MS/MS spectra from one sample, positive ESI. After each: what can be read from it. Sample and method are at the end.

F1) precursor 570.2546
++++ above 70% of base peak: 219.102 [C13H15O3+]
+++ 30-70%: 181.050 [C9H9O4+]
++ 10-30%: 207.102 [C12H15O3+]	189.091 [C12H13O2+]	86.097	72.081	70.066
+ below 10%: 528.485	406.323	275.963	275.049	245.925	220.105	151.076 [C9H11O2+]	102.055	97.130	95.035	84.950	84.081	84.045	64.982	56.959	56.050
Annotation: Composition C27H40NO12+; not identified further. It comes off at 2.7 min.

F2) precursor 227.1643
++++ above 70% of base peak: 123.081 [C8H11O+]
+++ 30-70%: 209.154 [C13H21O2+ loss of H2O]	151.112 [C10H15O+ loss of C3H8O2]	133.101 [C10H13+ loss of C3H10O3]	109.102 [C8H13+]	99.081
++ 10-30%: 191.143 [C13H19O+ loss of 2 H2O]	173.133 [C13H17+ loss of 3 H2O]	153.091 [C9H13O2+ loss of C4H10O]	149.133 [C11H17+ loss of C2H6O3]	141.091 [C8H13O2+ loss of C5H10O]	135.081	127.112 [C8H15O+]	127.076 [C7H11O2+]	125.096	124.084	121.101 [C9H13+]	119.086 [C9H11+]	107.086 [C8H11+]	99.045 [C5H7O2+]	95.086 [C7H11+]	93.070 [C7H9+]	85.065 [C5H9O+]	81.070 [C6H9+]	71.050 [C4H7O+]
+ below 10%: 131.086 [C10H11+ loss of C3H12O3]	111.081 [C7H11O+]	105.070 [C8H9+]
Annotation: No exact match. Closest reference: 7-methylidene-10-oxo-4-propan-2-ylundec-5-enoic acid, C=C(C=CC(CCC(=O)O)C(C)C)CCC(C)=O ([M+H]+ 253.1798), shifted by -26.0157 (-C2H2). Likely C13H22O3, observed as [M+H]+. Treat the relationship as a lead only. It comes off at 2.7 min.

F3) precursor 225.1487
++++ above 70% of base peak: 149.096 [C10H13O+ loss of C3H8O2]	121.101 [C9H13+]
+++ 30-70%: 209.154	189.127 [C13H17O+ loss of 2 H2O]	167.107 [C10H15O2+ loss of C3H6O]	151.112 [C10H15O+ loss of C3H6O2]	147.117 [C11H15+ loss of C2H6O3]	123.081 [C8H11O+]	107.086 [C8H11+]	99.081 [C6H11O+]	99.045 [C5H7O2+]	93.070 [C7H9+]
++ 10-30%: 207.138 [C13H19O2+ loss of H2O]	181.049	155.070 [C8H11O3+ loss of C5H10]	133.101 [C10H13+ loss of C3H8O3]	127.076 [C7H11O2+ loss of C6H10O]	125.096 [C8H13O+]	119.086 [C9H11+]	109.065 [C7H9O+]	105.070 [C8H9+]	97.065 [C6H9O+]	95.086 [C7H11+]	95.050 [C6H7O+]	90.977	85.065 [C5H9O+]	81.071 [C6H9+]	71.050 [C4H7O+]
Annotation: Composition C13H21O3+; not identified further. It comes off at 2.7 min.

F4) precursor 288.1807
++++ above 70% of base peak: 209.154 [C13H21O2+ loss of CH5NO3]
+++ 30-70%: 227.164 [C13H23O3+ loss of CH3NO2]	207.138 [C13H19O2+ loss of CH7NO3]
++ 10-30%: 253.144 [C14H21O4+ loss of H2O + NH3]	235.133 [C14H19O3+ loss of 2 H2O + NH3]	227.128 [C12H19O4+ loss of C2H7NO]	226.144 [C12H20NO3+ loss of C2H6O2]	225.149 [C13H21O3+ loss of CH5NO2]	217.122 [C14H17O2+ loss of H9NO3]	191.143 [C13H19O+ loss of CH7NO4]	173.132 [C13H17+]	167.107 [C10H15O2+]	151.112 [C10H15O+]	149.133 [C11H17+]	149.096 [C10H13O+]	143.107 [C8H15O2+]	141.091 [C8H13O2+]	135.081 [C9H11O+]	133.101 [C10H13+]	125.096 [C8H13O+]	123.081 [C8H11O+]	111.081 [C7H11O+]	109.102 [C8H13+]	99.045 [C5H7O2+]	95.050 [C6H7O+]	85.065 [C5H9O+]	71.050 [C4H7O+]	59.050 [C3H7O+]
Annotation: Composition C14H26NO5+; not identified further. It comes off at 2.8 min.

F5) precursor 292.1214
++++ above 70% of base peak: 122.027 [C3H8NO2S+]
+++ 30-70%: 203.074 [C9H15O3S+ loss of C3H7NO2]	171.102 [C9H15O3+]	135.081 [C9H11O+]	99.081 [C6H11O+]
++ 10-30%: 292.121 [C12H22NO5S+ (precursor)]	274.111 [C12H20NO4S+ loss of H2O]	153.091 [C9H13O2+]	132.012 [C4H6NO2S+]	107.086 [C8H11+]	99.045 [C5H7O2+]	76.022 [C2H6NS+]	71.086 [C5H11+]
+ below 10%: 256.100	228.105 [C11H18NO2S+ loss of CH2O2 + H2O]	204.077	175.079 [C8H15O2S+]	172.105	125.096 [C8H13O+]	123.031	117.070 [C9H9+]	111.044 [C6H7O2+]	105.001 [C3H5O2S+]	101.024 [C4H5O3+]	93.070 [C7H9+]	79.055 [C6H7+]	67.055 [C5H7+]	55.055
Annotation: Likely formula C12H21NO5S ([M+H]+, ion C12H22NO5S+). Class: Carboxylic acids and derivatives. It comes off at 2.8 min.

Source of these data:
Organism or sample type: Homo sapiens
Mass spectrometer: Q Exactive
Study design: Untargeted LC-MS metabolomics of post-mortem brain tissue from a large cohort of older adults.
Material: brain tissue
Dataset: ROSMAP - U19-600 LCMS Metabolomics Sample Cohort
